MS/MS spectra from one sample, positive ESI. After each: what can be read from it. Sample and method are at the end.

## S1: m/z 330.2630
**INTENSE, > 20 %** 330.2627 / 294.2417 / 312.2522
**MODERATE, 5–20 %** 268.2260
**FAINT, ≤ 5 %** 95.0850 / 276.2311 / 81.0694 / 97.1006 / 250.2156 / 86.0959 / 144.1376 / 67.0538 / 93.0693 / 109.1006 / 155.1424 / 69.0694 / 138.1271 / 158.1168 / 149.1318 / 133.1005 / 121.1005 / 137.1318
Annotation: Likely formula C18H35NO4 ([M+H]+, ion C18H36NO4+). Eluted at 190 s. Collision energy 35.
Peaks:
67.0538 C5H7+
69.0694 C5H9+
81.0694 C6H9+
86.0959 C5H12N+
93.0693 C7H9+
95.0850 C7H11+
97.1006 C7H13+
109.1006 C8H13+
121.1005 C9H13+
133.1005 C10H13+ (loss of C8H23NO4)
138.1271 C9H16N+ (loss of C9H20O4)
144.1376 C8H18NO+ (loss of C10H18O3)
149.1318 C11H17+ (loss of C7H19NO4)
155.1424 C10H19O+ (loss of C8H17NO3)
158.1168 C8H16NO2+ (loss of C10H20O2)
250.2156 C16H28NO+ (loss of C2H8O3)
268.2260 C16H30NO2+ (loss of C2H6O2)
276.2311 C18H30NO+ (loss of 3 H2O)
294.2417 C18H32NO2+ (loss of 2 H2O)
312.2522 C18H34NO3+ (loss of H2O)
330.2627 C18H36NO4+ (precursor)

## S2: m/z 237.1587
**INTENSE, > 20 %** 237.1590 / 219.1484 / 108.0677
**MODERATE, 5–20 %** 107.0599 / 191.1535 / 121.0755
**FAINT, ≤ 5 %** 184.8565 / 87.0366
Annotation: Likely formula C13H20N2O2 ([M+H]+, ion C13H21N2O2+). Eluted at 192 s. Collision energy 35.
Peaks:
107.0599 C6H7N2+ (loss of C7H14O2)
108.0677 C6H8N2+•
121.0755 C7H9N2+ (loss of C6H12O2)
191.1535 C12H19N2+ (loss of CH2O2)
219.1484 C13H19N2O+ (loss of H2O)
237.1590 C13H21N2O2+ (precursor)

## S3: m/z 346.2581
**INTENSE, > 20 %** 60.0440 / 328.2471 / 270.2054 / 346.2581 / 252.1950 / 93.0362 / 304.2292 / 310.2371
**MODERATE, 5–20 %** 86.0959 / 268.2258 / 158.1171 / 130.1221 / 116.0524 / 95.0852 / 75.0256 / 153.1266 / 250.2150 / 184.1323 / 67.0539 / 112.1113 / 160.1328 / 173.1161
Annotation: Likely formula C18H35NO5 ([M+H]+, ion C18H36NO5+). Eluted at 188 s. Collision energy 35.
Peaks:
60.0440 C2H6NO+
67.0539 C5H7+
86.0959 C5H12N+
95.0852 C7H11+
112.1113 C7H14N+
130.1221 C7H16NO+
153.1266 C10H17O+ (loss of C8H19NO4)
158.1171 C8H16NO2+ (loss of C10H20O3)
160.1328 C8H18NO2+ (loss of C10H18O3)
173.1161 C9H17O3+ (loss of C9H19NO2)
184.1323 C10H18NO2+ (loss of C8H18O3)
250.2150 C16H28NO+ (loss of C2H8O4)
252.1950 C15H26NO2+ (loss of C3H10O3)
268.2258 C16H30NO2+ (loss of C2H6O3)
270.2054 C15H28NO3+ (loss of C3H8O2)
310.2371 C18H32NO3+ (loss of 2 H2O)
328.2471 C18H34NO4+ (loss of H2O)
346.2581 C18H36NO5+ (precursor)

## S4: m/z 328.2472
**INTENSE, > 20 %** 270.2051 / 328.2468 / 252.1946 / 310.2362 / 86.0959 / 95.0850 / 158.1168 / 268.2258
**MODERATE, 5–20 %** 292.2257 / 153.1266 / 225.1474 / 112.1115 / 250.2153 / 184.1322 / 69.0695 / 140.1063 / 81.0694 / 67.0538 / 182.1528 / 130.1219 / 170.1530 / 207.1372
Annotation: Ion formula C18H34NO4+; adduct and structure open. Eluted at 184 s. Collision energy 35.
Peaks:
67.0538 C5H7+
69.0695 C5H9+
81.0694 C6H9+
86.0959 C5H12N+
95.0850 C7H11+
112.1115 C7H14N+
130.1219 C7H16NO+ (loss of C11H18O3)
140.1063 C8H14NO+ (loss of C10H20O3)
153.1266 C10H17O+ (loss of C8H17NO3)
158.1168 C8H16NO2+ (loss of C10H18O2)
170.1530 C10H20NO+ (loss of C8H14O3)
182.1528 C11H20NO+ (loss of C7H14O3)
184.1322 C10H18NO2+ (loss of C8H16O2)
225.1474 C13H21O3+ (loss of C5H13NO)
250.2153 C16H28NO+ (loss of C2H6O3)
252.1946 C15H26NO2+ (loss of C3H8O2)
268.2258 C16H30NO2+ (loss of C2H4O2)
270.2051 C15H28NO3+ (loss of C3H6O)
292.2257 C18H30NO2+ (loss of 2 H2O)
310.2362 C18H32NO3+ (loss of H2O)
328.2468 C18H34NO4+ (precursor)

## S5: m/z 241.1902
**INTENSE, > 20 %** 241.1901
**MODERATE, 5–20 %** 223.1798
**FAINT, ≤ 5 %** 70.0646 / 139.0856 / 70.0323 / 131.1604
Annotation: Ion formula C13H25N2O2+; adduct and structure open. Eluted at 190 s. Collision energy 35.
Peaks:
70.0646 C4H8N+ (loss of C9H17NO2)
139.0856 C7H11N2O+ (loss of C6H14O)
223.1798 C13H23N2O+ (loss of H2O)
241.1901 C13H25N2O2+ (precursor)

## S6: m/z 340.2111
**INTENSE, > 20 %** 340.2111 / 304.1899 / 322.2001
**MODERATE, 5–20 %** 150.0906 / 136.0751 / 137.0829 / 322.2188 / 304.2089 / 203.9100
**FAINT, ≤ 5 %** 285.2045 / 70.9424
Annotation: Likely formula C18H29NO5 ([M+H]+, ion C18H30NO5+). Eluted at 194 s. Collision energy 35.
Peaks:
136.0751 C8H10NO+
137.0829 C8H11NO+•
150.0906 C9H12NO+ (loss of C9H18O4)
285.2045 C16H29O4+ (loss of C2HNO)
304.1899 C18H26NO3+ (loss of 2 H2O)
322.2001 C18H28NO4+ (loss of H2O)
340.2111 C18H30NO5+ (precursor)

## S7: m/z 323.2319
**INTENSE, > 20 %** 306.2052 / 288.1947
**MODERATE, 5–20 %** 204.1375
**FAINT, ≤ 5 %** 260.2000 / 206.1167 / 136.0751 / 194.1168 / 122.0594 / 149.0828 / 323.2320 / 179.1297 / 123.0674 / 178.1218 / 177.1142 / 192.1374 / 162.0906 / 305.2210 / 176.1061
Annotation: Ion formula C18H31N2O3+; adduct and structure open. Eluted at 191 s. Collision energy 35.
Peaks:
204.1375 C13H18NO+ (loss of C5H13NO2)
206.1167 C12H16NO2+ (loss of C6H15NO)
260.2000 C17H26NO+ (loss of CH5NO2)
288.1947 C18H26NO2+ (loss of H2O + NH3)
306.2052 C18H28NO3+ (loss of NH3)
323.2320 C18H31N2O3+ (precursor)

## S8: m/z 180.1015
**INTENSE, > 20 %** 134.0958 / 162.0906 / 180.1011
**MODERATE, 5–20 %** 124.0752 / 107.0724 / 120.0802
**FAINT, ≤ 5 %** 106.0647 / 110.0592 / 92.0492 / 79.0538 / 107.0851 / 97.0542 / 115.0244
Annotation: Likely formula C10H13NO2 ([M+H]+, ion C10H14NO2+). Eluted at 187 s. Collision energy 35.
Structure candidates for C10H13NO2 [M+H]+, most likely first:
0.06 N-Methylphenylalanine, CNC(Cc1ccccc1)C(=O)O
0.04 fusaric acid, CCCCc1ccc(C(=O)O)nc1
0.90 not listed
Peaks:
120.0802 C8H10N+ (loss of C2H4O2)
124.0752 C7H10NO+ (loss of C3H4O)
134.0958 C9H12N+ (loss of CH2O2)
162.0906 C10H12NO+ (loss of H2O)
180.1011 C10H14NO2+ (precursor)

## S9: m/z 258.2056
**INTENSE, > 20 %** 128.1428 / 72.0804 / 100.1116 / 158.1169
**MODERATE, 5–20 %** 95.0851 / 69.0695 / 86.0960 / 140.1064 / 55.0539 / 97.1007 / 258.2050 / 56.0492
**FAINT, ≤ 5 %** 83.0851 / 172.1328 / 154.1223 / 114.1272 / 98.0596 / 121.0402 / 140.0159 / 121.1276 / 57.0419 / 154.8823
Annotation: Ion formula probably C14H28NO3+. Eluted at 188 s. Collision energy 35.
Peaks:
55.0539 C4H7+
56.0492 C3H6N+
69.0695 C5H9+ (loss of C9H19NO3)
72.0804 C4H10N+ (loss of C10H18O3)
83.0851 C6H11+ (loss of C8H17NO3)
86.0960 C5H12N+ (loss of C9H16O3)
95.0851 C7H11+ (loss of C7H17NO3)
97.1007 C7H13+ (loss of C7H15NO3)
100.1116 C6H14N+ (loss of C8H14O3)
128.1428 C8H18N+ (loss of C6H10O3)
140.1064 C8H14NO+ (loss of C6H14O2)
158.1169 C8H16NO2+ (loss of C6H12O)
258.2050 C14H28NO3+ (precursor)

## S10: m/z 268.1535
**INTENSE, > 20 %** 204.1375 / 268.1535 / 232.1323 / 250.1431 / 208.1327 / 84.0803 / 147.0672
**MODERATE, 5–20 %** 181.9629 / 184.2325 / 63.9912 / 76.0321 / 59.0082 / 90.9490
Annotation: Likely formula C14H21NO4 ([M+H]+, ion C14H22NO4+). Eluted at 191 s. Collision energy 35.
Peaks:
84.0803 C5H10N+ (loss of C9H12O4)
147.0672 C9H9NO+•
204.1375 C13H18NO+ (loss of CH2O2 + H2O)
208.1327 C12H18NO2+ (loss of C2H4O2)
232.1323 C14H18NO2+ (loss of 2 H2O)
250.1431 C14H20NO3+ (loss of H2O)
268.1535 C14H22NO4+ (precursor)

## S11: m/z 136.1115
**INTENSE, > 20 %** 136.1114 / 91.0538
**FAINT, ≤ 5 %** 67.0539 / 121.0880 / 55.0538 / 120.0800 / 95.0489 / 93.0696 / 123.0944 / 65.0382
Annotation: Ion formula C9H14N+; adduct and structure open. Eluted at 185 s. Collision energy 35.
Peaks:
55.0538 C4H7+ (loss of C5H7N)
65.0382 C5H5+ (loss of C4H9N)
67.0539 C5H7+ (loss of C4H7N)
91.0538 C7H7+ (loss of C2H7N)
93.0696 C7H9+ (loss of C2H5N)
120.0800 C8H10N+ (loss of CH4)
136.1114 C9H14N+ (precursor)

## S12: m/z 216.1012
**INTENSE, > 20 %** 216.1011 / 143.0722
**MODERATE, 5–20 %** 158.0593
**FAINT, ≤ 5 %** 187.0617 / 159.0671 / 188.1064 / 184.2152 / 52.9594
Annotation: Likely formula C13H13NO2 ([M+H]+, ion C13H14NO2+). Likely class: Quinolines and derivatives. Eluted at 181 s. Collision energy 35.
Peaks:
143.0722 C10H9N+•
158.0593 C10H8NO+ (loss of C3H6O)
159.0671 C10H9NO+•
187.0617 C11H9NO2+•
188.1064 C12H14NO+ (loss of CO)
216.1011 C13H14NO2+ (precursor)

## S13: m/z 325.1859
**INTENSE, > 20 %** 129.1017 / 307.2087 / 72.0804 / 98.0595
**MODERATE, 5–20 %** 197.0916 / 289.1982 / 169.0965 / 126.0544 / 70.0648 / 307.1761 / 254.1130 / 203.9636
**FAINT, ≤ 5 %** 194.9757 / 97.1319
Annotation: Likely formula C15H24N4O4 ([M+H]+, ion C15H25N4O4+). Likely class: Carboxylic acids and derivatives. Eluted at 186 s. Collision energy 35.
Structure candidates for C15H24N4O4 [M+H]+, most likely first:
0.16 CC(NC(=O)C1CCCN1C=O)C(=O)NCC(=O)N1CCCC1 (in silico)
0.84 not listed
Peaks:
70.0648 C4H8N+
72.0804 C4H10N+
98.0595 C5H8NO+
126.0544 C6H8NO2+ (loss of C9H17N3O2)
129.1017 C6H13N2O+ (loss of C9H12N2O3)
169.0965 C8H13N2O2+ (loss of C7H12N2O2)
197.0916 C9H13N2O3+ (loss of C6H12N2O)
254.1130 C11H16N3O4+ (loss of C4H9N)

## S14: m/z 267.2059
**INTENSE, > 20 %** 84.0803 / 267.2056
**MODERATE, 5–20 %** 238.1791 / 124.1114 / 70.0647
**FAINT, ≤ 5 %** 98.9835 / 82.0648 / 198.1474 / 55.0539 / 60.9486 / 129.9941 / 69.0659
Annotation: Likely formula C15H26N2O2 ([M+H]+, ion C15H27N2O2+). Eluted at 189 s. Collision energy 35.
Peaks:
70.0647 C4H8N+ (loss of C11H19NO2)
84.0803 C5H10N+ (loss of C10H17NO2)
124.1114 C8H14N+ (loss of C7H13NO2)
238.1791 C14H24NO2+ (loss of CH3N)
267.2056 C15H27N2O2+ (precursor)

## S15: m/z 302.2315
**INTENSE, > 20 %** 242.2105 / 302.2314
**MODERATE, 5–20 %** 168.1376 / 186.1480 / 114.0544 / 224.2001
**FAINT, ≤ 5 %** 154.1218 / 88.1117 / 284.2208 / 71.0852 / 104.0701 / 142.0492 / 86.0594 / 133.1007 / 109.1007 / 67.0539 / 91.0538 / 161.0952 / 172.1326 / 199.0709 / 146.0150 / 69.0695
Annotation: Likely formula C16H31NO4 ([M+H]+, ion C16H32NO4+). Eluted at 192 s. Collision energy 35.
Peaks:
88.1117 C5H14N+
114.0544 C5H8NO2+ (loss of C11H24O2)
154.1218 C9H16NO+ (loss of C7H16O3)
168.1376 C10H18NO+ (loss of C6H14O3)
186.1480 C10H20NO2+ (loss of C6H12O2)
224.2001 C14H26NO+ (loss of C2H6O3)
242.2105 C14H28NO2+ (loss of C2H4O2)
302.2314 C16H32NO4+ (precursor)

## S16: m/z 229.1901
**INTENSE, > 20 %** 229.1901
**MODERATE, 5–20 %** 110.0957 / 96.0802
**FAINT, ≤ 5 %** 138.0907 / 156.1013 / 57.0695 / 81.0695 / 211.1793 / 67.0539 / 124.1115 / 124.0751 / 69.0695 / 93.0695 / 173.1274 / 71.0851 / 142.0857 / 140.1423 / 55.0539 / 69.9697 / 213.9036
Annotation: Likely formula C12H24N2O2 ([M+H]+, ion C12H25N2O2+). Eluted at 180 s. Collision energy 35.
Peaks:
55.0539 C4H7+ (loss of C8H18N2O2)
57.0695 C4H9+ (loss of C8H16N2O2)
67.0539 C5H7+ (loss of C7H18N2O2)
69.0695 C5H9+ (loss of C7H16N2O2)
71.0851 C5H11+ (loss of C7H14N2O2)
81.0695 C6H9+ (loss of C6H16N2O2)
93.0695 C7H9+ (loss of C5H16N2O2)
96.0802 C6H10N+ (loss of C6H15NO2)
110.0957 C7H12N+ (loss of C5H13NO2)
124.0751 C7H10NO+ (loss of C5H15NO)
124.1115 C8H14N+ (loss of C4H11NO2)
140.1423 C9H18N+ (loss of C3H7NO2)
142.0857 C7H12NO2+ (loss of C5H13N)
156.1013 C8H14NO2+ (loss of C4H11N)
173.1274 C8H17N2O2+ (loss of C4H8)
211.1793 C12H23N2O+ (loss of H2O)
229.1901 C12H25N2O2+ (precursor)

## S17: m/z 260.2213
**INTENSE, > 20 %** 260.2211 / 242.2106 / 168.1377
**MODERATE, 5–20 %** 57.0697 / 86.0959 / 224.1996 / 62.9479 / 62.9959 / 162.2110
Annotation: Likely formula C14H29NO3 ([M+H]+, ion C14H30NO3+). Eluted at 185 s. Collision energy 35.
Peaks:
57.0697 C4H9+
86.0959 C5H12N+ (loss of C9H18O3)
224.1996 C14H26NO+ (loss of 2 H2O)
242.2106 C14H28NO2+ (loss of H2O)
260.2211 C14H30NO3+ (precursor)

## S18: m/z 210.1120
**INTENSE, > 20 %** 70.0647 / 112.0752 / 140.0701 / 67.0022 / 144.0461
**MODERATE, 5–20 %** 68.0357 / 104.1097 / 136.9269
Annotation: Ion formula C11H16NO3+; adduct and structure open. Eluted at 194 s. Collision energy 35.
Peaks:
70.0647 C4H8N+ (loss of C7H8O3)
112.0752 C6H10NO+ (loss of C5H6O2)
140.0701 C7H10NO2+ (loss of C4H6O)

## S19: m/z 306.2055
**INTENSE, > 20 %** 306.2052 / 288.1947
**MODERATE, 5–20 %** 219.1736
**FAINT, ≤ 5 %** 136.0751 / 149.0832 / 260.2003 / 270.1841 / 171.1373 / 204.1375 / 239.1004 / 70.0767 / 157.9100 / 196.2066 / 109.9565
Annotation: Ion formula C18H28NO3+; adduct and structure open. Eluted at 190 s. Collision energy 35.
Peaks:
136.0751 C8H10NO+ (loss of C10H18O2)
149.0832 C9H11NO+•
171.1373 C10H19O2+ (loss of C8H9NO)
204.1375 C13H18NO+ (loss of C5H10O2)
219.1736 C15H23O+ (loss of C3H5NO2)
260.2003 C17H26NO+ (loss of CH2O2)
270.1841 C18H24NO+ (loss of 2 H2O)
288.1947 C18H26NO2+ (loss of H2O)
306.2052 C18H28NO3+ (precursor)

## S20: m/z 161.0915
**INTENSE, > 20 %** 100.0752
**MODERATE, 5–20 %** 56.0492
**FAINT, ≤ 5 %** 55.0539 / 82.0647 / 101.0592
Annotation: Likely formula C6H12N2O3 ([M+H]+, ion C6H13N2O3+). Eluted at 188 s. Collision energy 35.
Structure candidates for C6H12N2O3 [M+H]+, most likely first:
0.35 5-(carbamoylamino)pentanoic acid, NC(=O)NCCCCC(=O)O
0.65 not listed
Peaks:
55.0539 C4H7+ (loss of C2H6N2O3)
56.0492 C3H6N+ (loss of C3H7NO3)
82.0647 C5H8N+ (loss of CH5NO3)
100.0752 C5H10NO+ (loss of CH3NO2)

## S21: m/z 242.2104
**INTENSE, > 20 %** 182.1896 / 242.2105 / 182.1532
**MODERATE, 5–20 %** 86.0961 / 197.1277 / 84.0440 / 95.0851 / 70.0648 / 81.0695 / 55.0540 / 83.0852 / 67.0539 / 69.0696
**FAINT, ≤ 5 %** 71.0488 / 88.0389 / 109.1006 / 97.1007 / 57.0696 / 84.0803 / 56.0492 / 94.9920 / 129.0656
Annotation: Ion formula C14H28NO2+; adduct and structure open. Eluted at 180 s. Collision energy 35.
Peaks:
55.0540 C4H7+ (loss of C10H21NO2)
67.0539 C5H7+ (loss of C9H21NO2)
69.0696 C5H9+ (loss of C9H19NO2)
70.0648 C4H8N+ (loss of C10H20O2)
71.0488 C4H7O+ (loss of C10H21NO)
81.0695 C6H9+ (loss of C8H19NO2)
83.0852 C6H11+ (loss of C8H17NO2)
84.0440 C4H6NO+ (loss of C10H22O)
86.0961 C5H12N+ (loss of C9H16O2)
88.0389 C3H6NO2+ (loss of C11H22)
95.0851 C7H11+ (loss of C7H17NO2)
182.1532 C11H20NO+ (loss of C3H8O)
182.1896 C12H24N+ (loss of C2H4O2)
242.2105 C14H28NO2+ (precursor)

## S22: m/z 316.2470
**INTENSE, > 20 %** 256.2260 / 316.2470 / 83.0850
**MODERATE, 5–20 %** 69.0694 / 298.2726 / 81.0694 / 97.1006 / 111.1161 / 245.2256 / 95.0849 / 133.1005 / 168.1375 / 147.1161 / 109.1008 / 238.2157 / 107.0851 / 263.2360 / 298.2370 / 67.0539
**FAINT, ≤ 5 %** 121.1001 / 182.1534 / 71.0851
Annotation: Ion formula C17H34NO4+; adduct and structure open. Eluted at 180 s. Collision energy 35.
Peaks:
67.0539 C5H7+
69.0694 C5H9+
71.0851 C5H11+
81.0694 C6H9+
83.0850 C6H11+
95.0849 C7H11+
97.1006 C7H13+
107.0851 C8H11+
109.1008 C8H13+
111.1161 C8H15+
121.1001 C9H13+ (loss of C8H21NO4)
133.1005 C10H13+ (loss of C7H21NO4)
147.1161 C11H15+ (loss of C6H19NO4)
168.1375 C10H18NO+ (loss of C7H16O3)
182.1534 C11H20NO+ (loss of C6H14O3)
238.2157 C15H28NO+ (loss of C2H6O3)
256.2260 C15H30NO2+ (loss of C2H4O2)
298.2370 C17H32NO3+ (loss of H2O)
316.2470 C17H34NO4+ (precursor)

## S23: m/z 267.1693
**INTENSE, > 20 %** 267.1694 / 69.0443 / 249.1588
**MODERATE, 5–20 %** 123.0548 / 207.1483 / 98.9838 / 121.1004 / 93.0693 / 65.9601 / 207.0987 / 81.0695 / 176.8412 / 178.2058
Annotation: Ion formula probably C14H23N2O3+. Eluted at 182 s. Collision energy 35.
Peaks:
69.0443 C3H5N2+ (loss of C11H18O3)
81.0695 C6H9+ (loss of C8H14N2O3)
93.0693 C7H9+ (loss of C7H14N2O3)
121.1004 C9H13+ (loss of C5H10N2O3)
123.0548 C6H7N2O+ (loss of C8H16O2)
207.1483 C12H19N2O+ (loss of C2H4O2)
249.1588 C14H21N2O2+ (loss of H2O)
267.1694 C14H23N2O3+ (precursor)

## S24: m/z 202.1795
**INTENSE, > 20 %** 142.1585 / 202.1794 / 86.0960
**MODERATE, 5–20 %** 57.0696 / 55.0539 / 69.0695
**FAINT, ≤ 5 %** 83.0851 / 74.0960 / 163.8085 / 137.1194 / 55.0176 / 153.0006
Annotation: Likely formula C11H23NO2 ([M+H]+, ion C11H24NO2+). Eluted at 181 s. Collision energy 35.
Peaks:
55.0539 C4H7+ (loss of C7H17NO2)
57.0696 C4H9+ (loss of C7H15NO2)
69.0695 C5H9+ (loss of C6H15NO2)
83.0851 C6H11+ (loss of C5H13NO2)
86.0960 C5H12N+ (loss of C6H12O2)
142.1585 C9H20N+ (loss of C2H4O2)
202.1794 C11H24NO2+ (precursor)

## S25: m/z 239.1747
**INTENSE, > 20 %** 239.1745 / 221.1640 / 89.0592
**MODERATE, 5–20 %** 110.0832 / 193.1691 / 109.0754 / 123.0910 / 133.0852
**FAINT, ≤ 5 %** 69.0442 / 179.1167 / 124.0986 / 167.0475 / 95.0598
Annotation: Likely formula C13H22N2O2 ([M+H]+, ion C13H23N2O2+). Eluted at 183 s. Collision energy 35.
Peaks:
69.0442 C3H5N2+ (loss of C10H18O2)
109.0754 C6H9N2+ (loss of C7H14O2)
123.0910 C7H11N2+ (loss of C6H12O2)
179.1167 C10H15N2O+ (loss of C3H8O)
193.1691 C12H21N2+ (loss of CH2O2)
221.1640 C13H21N2O+ (loss of H2O)
239.1745 C13H23N2O2+ (precursor)

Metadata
Organism or sample type: Homo sapiens
MS platform: Obitrap ID-X Tribrid
Decomposition stage: Skeletonised
Clinical group: deceased body donor
Material: tibial bone
Method: HILIC, positive ESI, metabolomics
Time: 872 days post-mortem
Project: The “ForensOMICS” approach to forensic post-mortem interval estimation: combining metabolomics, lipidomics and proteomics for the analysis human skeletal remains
